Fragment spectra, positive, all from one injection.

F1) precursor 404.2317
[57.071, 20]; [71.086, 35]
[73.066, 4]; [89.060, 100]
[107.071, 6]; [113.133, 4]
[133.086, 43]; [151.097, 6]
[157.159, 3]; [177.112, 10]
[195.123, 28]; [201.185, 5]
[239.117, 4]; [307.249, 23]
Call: Ion C16H38NO8S+, likely [M+NH4]+ of C16H34O8S; structure open. Retention 1131 s.
Candidates for C16H34O8S [M+NH4]+, with the chance of each: CCCCCCCCOCCOCCOCCOCCOS(=O)(=O)O (in silico) (0.20) | CCCCC(CC)COCCOCCOCCOCCOS(=O)(=O)O (0.04) | not listed (0.76)
Annotated peaks: 57.071 C4H9+ | 71.086 C5H11+ | 89.060 C4H9O2+ | 107.071 C4H11O3+ | 133.086 C6H13O3+ | 151.097 C6H15O4+ | 177.112 C8H17O4+ | 195.123 C8H19O5+ | 201.185 C12H25O2+ | 307.249 C16H35O5+ (loss of H3NO3S)

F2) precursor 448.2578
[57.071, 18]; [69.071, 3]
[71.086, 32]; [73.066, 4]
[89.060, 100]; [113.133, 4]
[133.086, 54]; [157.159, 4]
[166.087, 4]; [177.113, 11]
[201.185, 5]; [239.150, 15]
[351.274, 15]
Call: Ion C18H42NO9S+, likely [M+NH4]+ of C18H38O9S; structure open. Class: Organic sulfuric acids and derivatives. Retention 1154 s.
Candidates for C18H38O9S [M+NH4]+, with the chance of each: CCCCCCCCOCCOCCOCCOCCOCCOS(=O)(=O)O (0.53) | not listed (0.47)
Annotated peaks: 57.071 C4H9+ | 71.086 C5H11+ | 89.060 C4H9O2+ | 133.086 C6H13O3+ | 157.159 C10H21O+ | 177.113 C8H17O4+ | 201.185 C12H25O2+ | 239.150 C10H23O6+

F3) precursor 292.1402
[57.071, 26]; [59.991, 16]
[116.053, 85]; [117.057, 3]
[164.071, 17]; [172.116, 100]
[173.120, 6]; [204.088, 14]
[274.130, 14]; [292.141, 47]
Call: Composition C13H26NO2S2+; not identified further. Retention 1152 s.
Annotated peaks: 57.071 C4H9+ | 59.991 CH2NS+ | 116.053 C5H10NS+ | 172.116 C9H18NS+ | 204.088 C9H18NS2+ (loss of C4H8O2) | 274.130 C13H24NOS2+ (loss of H2O) | 292.141 precursor

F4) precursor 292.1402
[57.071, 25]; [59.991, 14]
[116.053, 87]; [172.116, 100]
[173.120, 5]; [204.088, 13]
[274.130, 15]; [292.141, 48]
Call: Composition C13H26NO2S2+; not identified further. Retention 1100 s.
Annotated peaks: 57.071 C4H9+ | 59.991 CH2NS+ | 116.053 C5H10NS+ | 172.116 C9H18NS+ | 204.088 C9H18NS2+ (loss of C4H8O2) | 274.130 C13H24NOS2+ (loss of H2O) | 292.141 precursor

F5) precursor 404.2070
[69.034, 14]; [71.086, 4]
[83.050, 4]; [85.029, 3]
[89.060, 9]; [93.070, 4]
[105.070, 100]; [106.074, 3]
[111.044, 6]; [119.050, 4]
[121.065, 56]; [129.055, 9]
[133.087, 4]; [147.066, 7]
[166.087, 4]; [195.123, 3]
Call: Ion C22H30NO6+, likely [M+NH4]+ of C22H26O6; structure open. Retention 1206 s.
Candidates for C22H26O6 [M+NH4]+, with the chance of each: Cc1ccc(C2OC3COC(c4ccc(C)cc4)OC3C(C(O)CO)O2)cc1 (0.47) | Cc1ccc(C2OCC(C(O)C(O)C3COC(c4ccc(C)cc4)O3)O2)cc1 (0.09) | Cc1ccccc1C1OC2COC(c3ccccc3C)OC2C(C(O)CO)O1 (0.04) | Cc1ccc(C2OCC(C3OC(c4ccc(C)cc4)OC3C(O)CO)O2)cc1 (0.03) | not listed (0.37)
Annotated peaks: 69.034 C4H5O+ | 83.050 C5H7O+ | 93.070 C7H9+ | 105.070 C8H9+ | 111.044 C6H7O2+ | 121.065 C8H9O+ | 129.055 C6H9O3+ | 147.066 C6H11O4+

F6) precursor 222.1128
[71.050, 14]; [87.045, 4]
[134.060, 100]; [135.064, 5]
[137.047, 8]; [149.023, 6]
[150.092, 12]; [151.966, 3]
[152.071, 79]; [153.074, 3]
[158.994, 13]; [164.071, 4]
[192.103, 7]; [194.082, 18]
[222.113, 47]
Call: Ion C12H16NO3+, likely [M+H]+ of C12H15NO3; structure open. Retention 1104 s.
Candidates for C12H15NO3 [M+H]+, with the chance of each: oxolan-3-yl 4-(methylamino)benzoate, CNc1ccc(C(=O)OC2CCOC2)cc1 (0.09) | CNc1ccc(C(=O)OCC=CCO)cc1 (in silico) (0.05) | not listed (0.86)
Annotated peaks: 71.050 C4H7O+ | 87.045 C4H7O2+ | 134.060 C8H8NO+ (loss of C4H8O2) | 149.023 C8H5O3+ (loss of C4H11N) | 150.092 C9H12NO+ (loss of C3H4O2) | 152.071 C8H10NO2+ (loss of C4H6O) | 192.103 C11H14NO2+ (loss of CH2O) | 194.082 C10H12NO3+ (loss of C2H4) | 222.113 precursor

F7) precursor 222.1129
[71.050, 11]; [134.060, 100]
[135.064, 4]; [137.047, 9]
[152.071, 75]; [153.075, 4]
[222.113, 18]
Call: Ion C12H16NO3+, likely [M+H]+ of C12H15NO3; structure open. Retention 1040 s.
Candidates for C12H15NO3 [M+H]+, with the chance of each: CNc1ccc(C(=O)OCC=CCO)cc1 (in silico) (0.09) | oxolan-3-yl 4-(methylamino)benzoate, CNc1ccc(C(=O)OC2CCOC2)cc1 (0.05) | not listed (0.86)
Annotated peaks: 71.050 C4H7O+ | 134.060 C8H8NO+ (loss of C4H8O2) | 152.071 C8H10NO2+ (loss of C4H6O) | 222.113 precursor

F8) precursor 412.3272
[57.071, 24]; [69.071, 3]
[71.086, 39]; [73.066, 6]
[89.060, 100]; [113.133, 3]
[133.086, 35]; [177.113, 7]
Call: Ion C20H46NO7+, likely [M+NH4]+ of C20H42O7; structure open. Retention 1174 s.
Candidates for C20H42O7 [M+NH4]+, with the chance of each: CCCCCCCCOCCOCCOCCOCCOCCOCCO (0.30) | CCCCC(CC)COCCOCCOCCOCCOCCOCCO (0.04) | not listed (0.66)
Annotated peaks: 57.071 C4H9+ | 71.086 C5H11+ | 73.066 C4H9O+ | 89.060 C4H9O2+ | 133.086 C6H13O3+ | 177.113 C8H17O4+

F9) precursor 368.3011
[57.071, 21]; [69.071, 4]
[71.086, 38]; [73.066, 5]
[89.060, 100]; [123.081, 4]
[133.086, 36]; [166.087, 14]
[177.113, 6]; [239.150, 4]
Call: Ion C18H42NO6+, likely [M+NH4]+ of C18H38O6; structure open. Class: Organooxygen compounds. Retention 1169 s.
Candidates for C18H38O6 [M+NH4]+, with the chance of each: 3,6,9,12,15-Pentaoxatricosan-1-ol, CCCCCCCCOCCOCCOCCOCCOCCO (0.29) | CCC(C)CCCCOCCOCCOCCOCCOCCO (0.11) | not listed (0.60)
Annotated peaks: 57.071 C4H9+ | 71.086 C5H11+ | 73.066 C4H9O+ | 89.060 C4H9O2+ | 133.086 C6H13O3+ | 177.113 C8H17O4+

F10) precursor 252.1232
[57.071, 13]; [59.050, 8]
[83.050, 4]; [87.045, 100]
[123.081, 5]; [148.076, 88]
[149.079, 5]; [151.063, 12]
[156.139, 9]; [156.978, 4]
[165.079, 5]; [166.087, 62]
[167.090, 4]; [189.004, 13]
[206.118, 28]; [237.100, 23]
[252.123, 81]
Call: Ion C13H18NO4+, likely [M+H]+ of C13H17NO4; structure open. Class: Benzene and substituted derivatives. Retention 1209 s.
Annotated peaks: 57.071 C4H9+ | 59.050 C3H7O+ | 87.045 C4H7O2+ | 123.081 C8H11O+ | 148.076 C9H10NO+ | 151.063 C8H9NO2+• | 166.087 C9H12NO2+ (loss of C4H6O2) | 206.118 C12H16NO2+ (loss of CH2O2) | 252.123 precursor

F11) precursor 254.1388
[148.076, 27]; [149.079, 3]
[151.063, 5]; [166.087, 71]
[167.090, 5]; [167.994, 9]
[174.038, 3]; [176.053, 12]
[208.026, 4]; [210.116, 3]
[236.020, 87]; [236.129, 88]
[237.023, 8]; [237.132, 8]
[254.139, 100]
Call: Ion C13H20NO4+, likely [M+H]+ of C13H19NO4; structure open. Class: Benzene and substituted derivatives. Retention 1036 s.
Annotated peaks: 148.076 C9H10NO+ | 166.087 C9H12NO2+ (loss of C4H8O2) | 236.129 C13H18NO3+ (loss of H2O) | 254.139 precursor

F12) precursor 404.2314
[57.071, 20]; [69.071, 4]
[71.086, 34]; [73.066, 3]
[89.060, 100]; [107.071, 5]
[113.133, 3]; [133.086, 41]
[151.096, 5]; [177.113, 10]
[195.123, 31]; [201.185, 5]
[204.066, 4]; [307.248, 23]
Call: Ion C16H38NO8S+, likely [M+NH4]+ of C16H34O8S; structure open. Retention 1152 s.
Candidates for C16H34O8S [M+NH4]+, with the chance of each: CCCCCCCCOCCOCCOCCOCCOS(=O)(=O)O (in silico) (0.20) | CCCCC(CC)COCCOCCOCCOCCOS(=O)(=O)O (0.04) | not listed (0.76)
Annotated peaks: 57.071 C4H9+ | 71.086 C5H11+ | 89.060 C4H9O2+ | 107.071 C4H11O3+ | 133.086 C6H13O3+ | 151.096 C6H15O4+ | 177.113 C8H17O4+ | 195.123 C8H19O5+

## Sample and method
Source given for the study: environmental samples
This injection: method: hydroxyl derivatization
Dataset: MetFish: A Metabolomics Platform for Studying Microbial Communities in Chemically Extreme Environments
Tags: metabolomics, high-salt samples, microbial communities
